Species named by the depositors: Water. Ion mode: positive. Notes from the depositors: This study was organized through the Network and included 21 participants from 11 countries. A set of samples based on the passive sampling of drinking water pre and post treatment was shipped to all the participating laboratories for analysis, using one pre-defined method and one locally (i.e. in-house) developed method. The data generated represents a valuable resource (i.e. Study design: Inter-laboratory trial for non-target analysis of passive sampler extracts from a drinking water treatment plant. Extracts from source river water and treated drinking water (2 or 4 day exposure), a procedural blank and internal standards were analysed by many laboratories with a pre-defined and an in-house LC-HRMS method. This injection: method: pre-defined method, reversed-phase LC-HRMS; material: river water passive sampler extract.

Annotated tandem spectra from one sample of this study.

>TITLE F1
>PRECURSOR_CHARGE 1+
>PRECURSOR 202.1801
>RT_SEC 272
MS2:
57.071; 437 C4H9+
69.046; 84
71.086; 354 C5H11+
72.045; 74 C3H6NO+
72.090; 14
81.070; 27 C6H9+
83.061; 13
90.056; 350 C3H8NO2+
123.117; 16
125.006; 52
142.159; 399 C9H20N+
143.162; 50
184.134; 14
185.042; 46
185.074; 15
185.099; 47
186.050; 82
202.180; 999 precursor
Likely formula C11H23NO2 ([M+H]+, ion C11H24NO2+). Confidence 0.96.

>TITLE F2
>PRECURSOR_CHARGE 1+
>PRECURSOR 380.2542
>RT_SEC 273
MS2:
56.050; 454 C3H6N+
57.071; 46 C4H9+ (piece *C(C)(C)C)
59.061; 63 C2H7N2+
72.045; 108 C3H6NO+
74.061; 472 C3H8NO+
74.097; 302 C4H12N+
100.076; 76 C5H10NO+ (piece *C(=O)N(CC)CC)
100.113; 152 C6H14N+
148.039; 68 C8H6NO2+
216.065; 39
233.092; 127
251.103; 182 C12H15N2O4+
251.139; 160 C13H19N2O3+ (piece *Oc1ccc(NC(=O)N(CC)CC)cc1C(C)=O)
252.141; 22
306.181; 140
307.163; 199
324.192; 107
380.254; 999 precursor
Celiprolol, CCN(CC)C(=O)Nc1ccc(OCC(O)CNC(C)(C)C)c(C(C)=O)c1; C20H33N3O4, [M+H]+. No standard was run. Class: Organooxygen compounds. Confidence 0.92.
Ranked candidates for C20H33N3O4 [M+H]+: Celiprolol, CCN(CC)C(=O)Nc1ccc(OCC(O)CNC(C)(C)C)c(C(C)=O)c1 (0.92); none of these (0.08)

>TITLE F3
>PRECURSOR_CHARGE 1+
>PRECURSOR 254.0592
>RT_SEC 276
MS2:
53.040; 170 C4H5+
59.050; 168 C3H7O+
59.061; 389 C2H7N2+
65.039; 398 C5H5+
67.055; 142 C5H7+
68.050; 134 C4H6N+
92.050; 536 C6H6N+
93.058; 331 C6H7N+•
95.050; 399 C6H7O+
99.056; 217 C4H7N2O+
108.045; 860 C6H6NO+
110.060; 135 C6H8NO+
141.001; 275 C6H5O2S+
147.079; 155 C8H9N3+•
156.011; 999 C6H6NO2S+
158.027; 472 C6H8NO2S+
180.081; 151
254.059; 612 precursor
Likely formula C10H11N3O3S ([M+H]+, ion C10H12N3O3S+). Class: Benzene and substituted derivatives. Confidence 1.00.

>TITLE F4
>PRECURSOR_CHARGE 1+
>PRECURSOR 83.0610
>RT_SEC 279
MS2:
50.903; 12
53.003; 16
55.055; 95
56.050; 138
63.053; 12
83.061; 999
No confident match or formula.

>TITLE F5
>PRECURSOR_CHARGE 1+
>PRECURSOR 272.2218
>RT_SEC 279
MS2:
55.055; 85 C4H7+
62.061; 41 C2H8NO+
67.055; 84 C5H7+
69.071; 123 C5H9+
74.061; 38 C3H8NO+
81.070; 104 C6H9+
85.065; 18
91.055; 53 C7H7+
93.070; 20 C7H9+
95.086; 99 C7H11+
100.076; 24 C5H10NO+
100.112; 55 C6H14N+
105.070; 16
109.102; 23 C8H13+
146.060; 17
198.185; 466 C12H24NO+
199.189; 59
272.222; 999 precursor
Ion formula C15H30NO3+; adduct and structure open. Confidence 0.99.

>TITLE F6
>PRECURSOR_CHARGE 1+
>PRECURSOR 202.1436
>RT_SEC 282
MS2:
55.055; 259 C4H7+
67.055; 328 C5H7+
69.046; 809
79.055; 718 C6H7+
81.071; 999 C6H9+
91.055; 580 C7H7+
93.070; 438 C7H9+
95.049; 280 C6H7O+
95.086; 232 C7H11+
105.070; 418 C8H9+
109.065; 391 C7H9O+
121.101; 250 C9H13+
123.081; 519 C8H11O+
125.006; 531
133.101; 220
167.107; 709 C10H15O2+
185.042; 533
186.050; 704
Likely formula C10H16O3 ([M+NH4]+, ion C10H20NO3+). Confidence 0.97.

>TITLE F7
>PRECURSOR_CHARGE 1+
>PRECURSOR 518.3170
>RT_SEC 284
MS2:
69.034; 100
71.050; 25 C4H7O+
73.029; 62
73.066; 26 C4H9O+
87.045; 311 C4H7O2+
89.060; 999 C4H9O2+
90.064; 15
100.113; 28
107.071; 25
113.060; 343
131.070; 48 C6H11O3+
133.086; 461 C6H13O3+
175.097; 27 C8H15O4+
177.112; 90 C8H17O4+
483.280; 304
484.280; 63
501.291; 127 C22H45O12+
518.317; 896 precursor
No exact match. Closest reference: undecaethylene glycol, OCCOCCOCCOCCOCCOCCOCCOCCOCCOCCOCCO ([M+NH4]+ 520.3328), shifted by -2.0157 (-H2). That gives C22H44O12 ([M+NH4]+). The link is tentative.

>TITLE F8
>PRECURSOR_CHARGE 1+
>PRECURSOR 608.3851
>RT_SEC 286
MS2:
73.065; 24 C4H9O+
87.045; 141 C4H7O2+
89.060; 999 C4H9O2+
90.064; 52
107.071; 28
131.070; 27
133.086; 372 C6H13O3+
134.089; 32
177.112; 65 C8H17O4+
591.360; 108
592.365; 34
608.386; 287 precursor
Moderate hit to HO-PEG13-OH, C(CO)OCCOCCOCCOCCOCCOCCOCCOCCOCCOCCOCCOCCO; C26H54O14 as [M+NH4]+. The formula is firmer than the structure.

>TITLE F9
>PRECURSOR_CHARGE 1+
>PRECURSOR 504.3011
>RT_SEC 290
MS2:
59.061; 11
73.029; 999 C3H5O2+
74.033; 10
87.045; 37
89.060; 516 C4H9O2+
90.064; 18
100.112; 48
117.055; 20
133.086; 240 C6H13O3+
177.113; 52 C8H17O4+
205.107; 16
387.850; 12
459.280; 48 C20H43O11+
469.262; 11
487.275; 190 C21H43O12+
488.277; 21
504.302; 494 precursor
Likely formula C21H42O12 ([M+NH4]+, ion C21H46NO12+). Confidence 0.92.

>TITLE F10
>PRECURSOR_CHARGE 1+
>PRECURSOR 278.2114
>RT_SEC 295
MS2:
57.071; 16
58.066; 999 C3H8N+ dimethyliminium
59.069; 25
81.070; 13
91.055; 24
121.028; 11
121.065; 97 C8H9O+
147.080; 25
149.023; 172
159.080; 10
215.143; 32
260.201; 112 C17H26NO+
261.204; 21
278.212; 118 precursor
Venlafaxine, COc1ccc(C(CN(C)C)C2(O)CCCCC2)cc1; C17H27NO2, [M+H]+. No standard was run. Confidence 0.94.
Ranked candidates for C17H27NO2 [M+H]+: Venlafaxine, COc1ccc(C(CN(C)C)C2(O)CCCCC2)cc1 (0.94); none of these (0.06)

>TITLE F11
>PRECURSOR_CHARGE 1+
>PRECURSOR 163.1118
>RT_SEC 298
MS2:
55.055; 432 C4H7+
57.071; 638 C4H9+
73.066; 391 C4H9O+
79.055; 350 C6H7+
81.071; 368 C6H9+
89.060; 472
91.055; 226 C7H7+
93.070; 360 C7H9+
95.050; 185 C6H7O+
100.025; 272
105.070; 833 C8H9+
107.086; 195 C8H11+
118.035; 158
119.086; 187 C9H11+
121.101; 393 C9H13+
122.096; 183
145.101; 584 C11H13+
163.111; 999 precursor
Ion formula C11H15O+; adduct and structure open. Confidence 1.00.

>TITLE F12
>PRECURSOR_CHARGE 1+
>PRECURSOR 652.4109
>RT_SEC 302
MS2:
73.066; 27 C4H9O+
87.045; 149 C4H7O2+
89.060; 999 C4H9O2+
90.063; 37
107.071; 30
130.086; 12
131.070; 22 C6H11O3+
133.086; 419 C6H13O3+
134.090; 18
177.112; 75 C8H17O4+
221.139; 14 C10H21O5+
635.384; 186
636.391; 52
652.411; 734 precursor
C28H58O15, [M+NH4]+: HO-PEG14-OH or an isomer (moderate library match). OCCOCCOCCOCCOCCOCCOCCOCCOCCOCCOCCOCCOCCOCCO
